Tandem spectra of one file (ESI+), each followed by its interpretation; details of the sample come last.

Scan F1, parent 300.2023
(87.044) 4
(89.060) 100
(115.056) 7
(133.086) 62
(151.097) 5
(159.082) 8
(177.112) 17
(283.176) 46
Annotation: [M+NH4]+ of C12H26O7: Hexaethylene glycol, OCCOCCOCCOCCOCCOCCO. Likely class: Organooxygen compounds. Confidence 0.94. tR 0.7 min.
Annotated peaks: 283.176 C12H27O7+; 151.097 C6H15O4+; 133.086 C6H13O3+; 89.060 C4H9O2+; 87.044 C4H7O2+
Structure candidates for C12H26O7 [M+NH4]+, most likely first: Hexaethylene glycol, OCCOCCOCCOCCOCCOCCO: 0.94; not listed: 0.06

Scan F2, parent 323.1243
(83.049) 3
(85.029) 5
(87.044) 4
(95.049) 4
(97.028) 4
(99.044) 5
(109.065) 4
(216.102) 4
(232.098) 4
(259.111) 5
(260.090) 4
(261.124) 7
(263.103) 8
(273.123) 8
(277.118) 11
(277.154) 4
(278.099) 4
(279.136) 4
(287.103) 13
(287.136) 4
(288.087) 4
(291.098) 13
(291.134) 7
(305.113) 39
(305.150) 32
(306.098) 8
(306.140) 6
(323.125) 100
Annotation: Composition C15H19N2O6+; not identified further. Confidence 0.95. tR 0.7 min.
Annotated peaks: 323.125 C15H19N2O6+ (precursor); 306.098 C15H16NO6+; 305.113 C15H17N2O5+; 291.098 C14H15N2O5+; 288.087 C15H14NO5+; 287.103 C15H15N2O4+; 277.118 C14H17N2O4+; 263.103 C13H15N2O4+; 261.124 C14H17N2O3+; 232.098 C13H14NO3+; 216.102 C13H14NO2+; 109.065 C7H9O+; 99.044 C5H7O2+; 97.028 C5H5O2+; 95.049 C6H7O+; 87.044 C4H7O2+; 85.029 C4H5O2+; 83.049 C5H7O+

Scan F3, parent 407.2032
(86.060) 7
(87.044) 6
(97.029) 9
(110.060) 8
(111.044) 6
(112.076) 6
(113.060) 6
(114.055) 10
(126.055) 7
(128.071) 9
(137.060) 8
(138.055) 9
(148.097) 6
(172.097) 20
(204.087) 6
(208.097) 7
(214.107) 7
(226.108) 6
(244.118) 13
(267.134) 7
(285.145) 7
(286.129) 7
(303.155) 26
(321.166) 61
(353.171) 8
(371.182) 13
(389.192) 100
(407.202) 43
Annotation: C17H31N2O9+ fits the precursor and fragments; [M+H]+ of C17H30N2O9. Structure not assigned. tR 0.9 min.
Annotated peaks: 407.202 C17H31N2O9+ (precursor); 389.192 C17H29N2O8+; 371.182 C17H27N2O7+; 353.171 C17H25N2O6+; 321.166 C13H25N2O7+; 303.155 C13H23N2O6+; 286.129 C13H20NO6+; 285.145 C13H21N2O5+; 244.118 C11H18NO5+; 226.108 C11H16NO4+; 214.107 C10H16NO4+; 208.097 C11H14NO3+; 204.087 C8H14NO5+; 172.097 C8H14NO3+; 148.097 C6H14NO3+; 138.055 C7H8NO2+; 137.060 C8H9O2+; 128.071 C6H10NO2+; 126.055 C6H8NO2+; 114.055 C5H8NO2+; 113.060 C6H9O2+; 112.076 C6H10NO+; 111.044 C6H7O2+; 110.060 C6H8NO+; 97.029 C5H5O2+; 87.044 C4H7O2+; 86.060 C4H8NO+

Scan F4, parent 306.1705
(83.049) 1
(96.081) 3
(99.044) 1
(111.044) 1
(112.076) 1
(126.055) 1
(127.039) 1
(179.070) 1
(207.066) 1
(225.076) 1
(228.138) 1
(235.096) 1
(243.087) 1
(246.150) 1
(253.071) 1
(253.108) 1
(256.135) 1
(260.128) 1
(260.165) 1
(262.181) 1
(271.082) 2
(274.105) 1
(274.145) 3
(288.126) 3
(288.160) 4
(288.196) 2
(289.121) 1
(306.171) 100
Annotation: Composition C17H24NO4+; not identified further. Confidence 0.99. tR 0.7 min.
Annotated peaks: 306.171 C17H24NO4+ (precursor); 288.160 C17H22NO3+; 274.145 C16H20NO3+; 262.181 C16H24NO2+; 260.165 C16H22NO2+; 260.128 C15H18NO3+; 235.096 C13H15O4+; 228.138 C15H18NO+; 207.066 C11H11O4+; 179.070 C10H11O3+; 127.039 C6H7O3+; 126.055 C6H8NO2+; 112.076 C6H10NO+; 111.044 C6H7O2+; 99.044 C5H7O2+; 96.081 C6H10N+; 83.049 C5H7O+

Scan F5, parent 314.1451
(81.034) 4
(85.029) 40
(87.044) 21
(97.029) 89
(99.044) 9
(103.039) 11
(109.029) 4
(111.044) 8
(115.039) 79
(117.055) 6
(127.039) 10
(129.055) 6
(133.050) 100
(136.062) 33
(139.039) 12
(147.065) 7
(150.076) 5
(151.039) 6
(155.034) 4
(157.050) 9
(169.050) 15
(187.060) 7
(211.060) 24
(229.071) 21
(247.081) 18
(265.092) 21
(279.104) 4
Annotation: Ion C11H24NO9+, likely [M+NH4]+ of C11H20O9; structure open. Likely class: Organooxygen compounds. Confidence 0.98. tR 0.9 min.
Annotated peaks: 265.092 C10H17O8+; 247.081 C10H15O7+; 229.071 C10H13O6+; 211.060 C10H11O5+; 187.060 C8H11O5+; 169.050 C8H9O4+; 157.050 C7H9O4+; 155.034 C7H7O4+; 151.039 C8H7O3+; 150.076 C5H12NO4+; 147.065 C6H11O4+; 139.039 C7H7O3+; 133.050 C5H9O4+; 129.055 C6H9O3+; 127.039 C6H7O3+; 117.055 C5H9O3+; 115.039 C5H7O3+; 111.044 C6H7O2+; 109.029 C6H5O2+; 103.039 C4H7O3+; 99.044 C5H7O2+; 97.029 C5H5O2+; 87.044 C4H7O2+; 85.029 C4H5O2+; 81.034 C5H5O+

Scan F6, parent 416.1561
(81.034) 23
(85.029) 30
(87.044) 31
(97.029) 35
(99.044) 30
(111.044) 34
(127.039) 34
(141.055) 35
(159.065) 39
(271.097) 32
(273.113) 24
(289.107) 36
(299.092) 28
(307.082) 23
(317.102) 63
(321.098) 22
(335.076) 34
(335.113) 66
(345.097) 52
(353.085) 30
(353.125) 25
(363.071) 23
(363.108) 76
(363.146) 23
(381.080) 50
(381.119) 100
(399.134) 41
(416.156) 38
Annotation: Ion C18H26NO10+, likely [M+NH4]+ of C18H22O10; structure open. Confidence 0.95. tR 0.7 min.
Annotated peaks: 416.156 C18H26NO10+ (precursor); 381.119 C18H21O9+; 363.108 C18H19O8+; 353.125 C17H21O8+; 345.097 C18H17O7+; 335.113 C17H19O7+; 335.076 C16H15O8+; 321.098 C16H17O7+; 317.102 C17H17O6+; 307.082 C15H15O7+; 299.092 C17H15O5+; 289.107 C16H17O5+; 273.113 C16H17O4+; 271.097 C16H15O4+; 159.065 C7H11O4+; 141.055 C7H9O3+; 127.039 C6H7O3+; 111.044 C6H7O2+; 99.044 C5H7O2+; 97.029 C5H5O2+; 87.044 C4H7O2+; 85.029 C4H5O2+; 81.034 C5H5O+

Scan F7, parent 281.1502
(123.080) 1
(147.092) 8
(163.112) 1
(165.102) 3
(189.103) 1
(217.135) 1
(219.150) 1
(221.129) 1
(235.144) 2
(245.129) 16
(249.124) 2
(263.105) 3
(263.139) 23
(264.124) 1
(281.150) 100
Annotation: Composition C14H21N2O4+; not identified further. Confidence 0.99. tR 0.7 min.
Annotated peaks: 281.150 C14H21N2O4+ (precursor); 264.124 C14H18NO4+; 263.139 C14H19N2O3+; 249.124 C13H17N2O3+; 245.129 C14H17N2O2+; 235.144 C13H19N2O2+; 221.129 C12H17N2O2+; 219.150 C13H19N2O+; 189.103 C11H13N2O+; 165.102 C9H13N2O+; 163.112 C11H15O+; 147.092 C9H11N2+; 123.080 C8H11O+

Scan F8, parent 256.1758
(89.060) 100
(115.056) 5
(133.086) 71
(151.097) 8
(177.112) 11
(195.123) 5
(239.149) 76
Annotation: [M+NH4]+ of C10H22O6: pentaethylene glycol, OCCOCCOCCOCCOCCO. Likely class: Organooxygen compounds. Confidence 0.91. tR 0.7 min.
Annotated peaks: 239.149 C10H23O6+; 195.123 C8H19O5+; 177.112 C8H17O4+; 151.097 C6H15O4+; 133.086 C6H13O3+; 89.060 C4H9O2+
Structure candidates for C10H22O6 [M+NH4]+, most likely first: pentaethylene glycol, OCCOCCOCCOCCOCCO: 0.91; not listed: 0.09

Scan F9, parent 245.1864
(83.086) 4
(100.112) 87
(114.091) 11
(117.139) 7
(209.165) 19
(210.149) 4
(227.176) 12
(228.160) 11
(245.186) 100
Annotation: Composition C12H25N2O3+; not identified further. Confidence 1.00. tR 0.7 min.
Annotated peaks: 245.186 C12H25N2O3+ (precursor); 228.160 C12H22NO3+; 227.176 C12H23N2O2+; 210.149 C12H20NO2+; 209.165 C12H21N2O+; 117.139 C6H17N2+; 114.091 C6H12NO+; 100.112 C6H14N+; 83.086 C6H11+

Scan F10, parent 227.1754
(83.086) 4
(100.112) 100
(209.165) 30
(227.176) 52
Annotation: Composition C12H23N2O2+; not identified further. Confidence 1.00. tR 0.2 min.
Annotated peaks: 227.176 C12H23N2O2+ (precursor); 209.165 C12H21N2O+; 100.112 C6H14N+; 83.086 C6H11+

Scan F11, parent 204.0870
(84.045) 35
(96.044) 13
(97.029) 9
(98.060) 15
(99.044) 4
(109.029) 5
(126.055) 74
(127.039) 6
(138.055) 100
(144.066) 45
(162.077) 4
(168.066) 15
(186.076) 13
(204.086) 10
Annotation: Composition C8H14NO5+; not identified further. Likely class: Organooxygen compounds. Possibly formed in the source. Confidence 1.00. tR 0.9 min.
Annotated peaks: 204.086 C8H14NO5+ (precursor); 186.076 C8H12NO4+; 168.066 C8H10NO3+; 162.077 C6H12NO4+; 144.066 C6H10NO3+; 138.055 C7H8NO2+; 127.039 C6H7O3+; 126.055 C6H8NO2+; 109.029 C6H5O2+; 99.044 C5H7O2+; 98.060 C5H8NO+; 97.029 C5H5O2+; 96.044 C5H6NO+; 84.045 C4H6NO+

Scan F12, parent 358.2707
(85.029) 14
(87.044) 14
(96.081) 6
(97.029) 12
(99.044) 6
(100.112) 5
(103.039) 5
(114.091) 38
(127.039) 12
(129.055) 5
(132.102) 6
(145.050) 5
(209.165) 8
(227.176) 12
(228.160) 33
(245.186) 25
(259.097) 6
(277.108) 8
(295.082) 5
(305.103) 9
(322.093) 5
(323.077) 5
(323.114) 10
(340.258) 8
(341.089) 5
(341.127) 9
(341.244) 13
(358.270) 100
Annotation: Ion C18H36N3O4+; neutral C18H35N3O4, RDBE 3; structure open. tR 0.7 min.
Annotated peaks: 358.270 C18H36N3O4+ (precursor); 341.244 C18H33N2O4+; 245.186 C12H25N2O3+; 228.160 C12H22NO3+; 227.176 C12H23N2O2+; 209.165 C12H21N2O+; 145.050 C6H9O4+; 132.102 C6H14NO2+; 129.055 C6H9O3+; 127.039 C6H7O3+; 114.091 C6H12NO+; 103.039 C4H7O3+; 100.112 C6H14N+; 99.044 C5H7O2+; 97.029 C5H5O2+; 96.081 C6H10N+; 87.044 C4H7O2+; 85.029 C4H5O2+

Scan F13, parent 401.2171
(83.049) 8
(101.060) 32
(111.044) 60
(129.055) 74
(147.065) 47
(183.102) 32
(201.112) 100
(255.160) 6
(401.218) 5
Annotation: Composition C20H33O8+; not identified further. Likely class: Carboxylic acids and derivatives. Confidence 1.00. tR 0.4 min.
Annotated peaks: 401.218 C20H33O8+ (precursor); 255.160 C14H23O4+; 201.112 C10H17O4+; 183.102 C10H15O3+; 147.065 C6H11O4+; 129.055 C6H9O3+; 111.044 C6H7O2+; 101.060 C5H9O2+; 83.049 C5H7O+

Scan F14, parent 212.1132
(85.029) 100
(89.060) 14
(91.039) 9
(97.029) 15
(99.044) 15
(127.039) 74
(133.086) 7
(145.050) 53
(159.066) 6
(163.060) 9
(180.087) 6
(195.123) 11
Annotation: Ion C7H18NO6+, likely [M+NH4]+ of C7H14O6; structure open. Confidence 0.99. tR 0.8 min.
Annotated peaks: 180.087 C6H14NO5+; 163.060 C6H11O5+; 159.066 C7H11O4+; 145.050 C6H9O4+; 133.086 C6H13O3+; 127.039 C6H7O3+; 99.044 C5H7O2+; 97.029 C5H5O2+; 91.039 C3H7O3+; 89.060 C4H9O2+; 85.029 C4H5O2+

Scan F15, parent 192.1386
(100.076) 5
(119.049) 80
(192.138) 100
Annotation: Composition C12H18NO+; not identified further. Likely class: Benzene and substituted derivatives. Confidence 1.00. tR 0.8 min.
Annotated peaks: 192.138 C12H18NO+ (precursor); 119.049 C8H7O+; 100.076 C5H10NO+

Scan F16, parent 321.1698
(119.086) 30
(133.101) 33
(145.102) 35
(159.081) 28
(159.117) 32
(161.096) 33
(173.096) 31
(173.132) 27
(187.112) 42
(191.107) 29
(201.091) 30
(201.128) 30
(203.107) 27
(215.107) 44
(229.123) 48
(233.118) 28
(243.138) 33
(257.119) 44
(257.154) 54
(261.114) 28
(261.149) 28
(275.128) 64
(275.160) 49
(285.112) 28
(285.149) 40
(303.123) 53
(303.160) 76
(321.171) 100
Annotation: Ion C18H25O5+, likely [M+H]+ of C18H24O5; structure open. Confidence 0.86. tR 0.2 min.
Annotated peaks: 321.171 C18H25O5+ (precursor); 303.160 C18H23O4+; 285.149 C18H21O3+; 275.128 C16H19O4+; 261.149 C16H21O3+; 257.154 C17H21O2+; 257.119 C16H17O3+; 243.138 C16H19O2+; 233.118 C14H17O3+; 229.123 C15H17O2+; 215.107 C14H15O2+; 203.107 C13H15O2+; 201.128 C14H17O+; 201.091 C13H13O2+; 191.107 C12H15O2+; 187.112 C13H15O+; 173.132 C13H17+; 173.096 C12H13O+; 161.096 C11H13O+; 159.117 C12H15+; 159.081 C11H11O+; 145.102 C11H13+; 133.101 C10H13+; 119.086 C9H11+

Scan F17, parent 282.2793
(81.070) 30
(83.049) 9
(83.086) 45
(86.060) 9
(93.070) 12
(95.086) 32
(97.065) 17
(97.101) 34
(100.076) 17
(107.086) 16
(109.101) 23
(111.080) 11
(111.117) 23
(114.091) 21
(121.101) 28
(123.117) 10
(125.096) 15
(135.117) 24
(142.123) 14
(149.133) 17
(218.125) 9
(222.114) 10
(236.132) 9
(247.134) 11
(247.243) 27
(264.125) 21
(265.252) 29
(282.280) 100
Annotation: Level 3: C18H35NO | [M+H]+ | FA 18:1 amide or isomer. (fatty acid amide). tR 0.3 min.
Annotated peaks: 282.280 C18H36NO+ (precursor); 265.252 C18H33O+; 247.243 C18H31+; 149.133 C11H17+; 142.123 C8H16NO+; 135.117 C10H15+; 125.096 C8H13O+; 123.117 C9H15+; 121.101 C9H13+; 114.091 C6H12NO+; 111.117 C8H15+; 111.080 C7H11O+; 109.101 C8H13+; 107.086 C8H11+; 100.076 C5H10NO+; 97.101 C7H13+; 97.065 C6H9O+; 95.086 C7H11+; 93.070 C7H9+; 86.060 C4H8NO+; 83.086 C6H11+; 83.049 C5H7O+; 81.070 C6H9+

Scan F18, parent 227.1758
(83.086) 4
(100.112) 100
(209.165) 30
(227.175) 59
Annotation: Composition C12H23N2O2+; not identified further. Confidence 1.00. tR 0.7 min.
Annotated peaks: 227.175 C12H23N2O2+ (precursor); 209.165 C12H21N2O+; 100.112 C6H14N+; 83.086 C6H11+

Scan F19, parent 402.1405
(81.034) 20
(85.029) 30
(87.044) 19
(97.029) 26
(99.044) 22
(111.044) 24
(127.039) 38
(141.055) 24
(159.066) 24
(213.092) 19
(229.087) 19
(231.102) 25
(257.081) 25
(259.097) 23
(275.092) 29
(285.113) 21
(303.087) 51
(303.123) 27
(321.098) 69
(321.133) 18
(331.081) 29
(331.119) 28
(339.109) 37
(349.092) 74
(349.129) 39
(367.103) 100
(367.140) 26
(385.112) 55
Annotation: Ion C17H24NO10+, likely [M+NH4]+ of C17H20O10; structure open. Confidence 0.99. tR 0.7 min.
Annotated peaks: 385.112 C17H21O10+; 367.103 C17H19O9+; 349.092 C17H17O8+; 339.109 C16H19O8+; 331.081 C17H15O7+; 321.098 C16H17O7+; 303.087 C16H15O6+; 275.092 C15H15O5+; 259.097 C15H15O4+; 257.081 C15H13O4+; 231.102 C14H15O3+; 229.087 C14H13O3+; 213.092 C14H13O2+; 159.066 C7H11O4+; 141.055 C7H9O3+; 127.039 C6H7O3+; 111.044 C6H7O2+; 99.044 C5H7O2+; 97.029 C5H5O2+; 87.044 C4H7O2+; 85.029 C4H5O2+; 81.034 C5H5O+

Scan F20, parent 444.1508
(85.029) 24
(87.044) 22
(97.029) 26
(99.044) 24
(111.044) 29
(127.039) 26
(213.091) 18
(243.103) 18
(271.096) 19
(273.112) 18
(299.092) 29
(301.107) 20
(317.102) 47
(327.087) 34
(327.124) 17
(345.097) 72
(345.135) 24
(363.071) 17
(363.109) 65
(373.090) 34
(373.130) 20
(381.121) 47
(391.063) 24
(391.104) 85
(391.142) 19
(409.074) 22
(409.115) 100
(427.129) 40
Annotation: Ion C19H26NO11+, likely [M+NH4]+ of C19H22O11; structure open. Confidence 0.95. tR 0.8 min.
Annotated peaks: 409.115 C19H21O10+; 391.104 C19H19O9+; 363.109 C18H19O8+; 363.071 C17H15O9+; 345.097 C18H17O7+; 327.087 C18H15O6+; 317.102 C17H17O6+; 301.107 C17H17O5+; 299.092 C17H15O5+; 273.112 C16H17O4+; 271.096 C16H15O4+; 243.103 C15H15O3+; 213.091 C14H13O2+; 127.039 C6H7O3+; 111.044 C6H7O2+; 99.044 C5H7O2+; 97.029 C5H5O2+; 87.044 C4H7O2+; 85.029 C4H5O2+

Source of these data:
Source given for the study: environmental samples
Acquired on: Q Exactive
Study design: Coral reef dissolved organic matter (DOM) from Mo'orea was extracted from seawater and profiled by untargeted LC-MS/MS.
Setting: coral reef, Mo'orea
Method: Q Exactive LC-MS/MS, PPL extract
Material: seawater DOM (PPL extract)
Project: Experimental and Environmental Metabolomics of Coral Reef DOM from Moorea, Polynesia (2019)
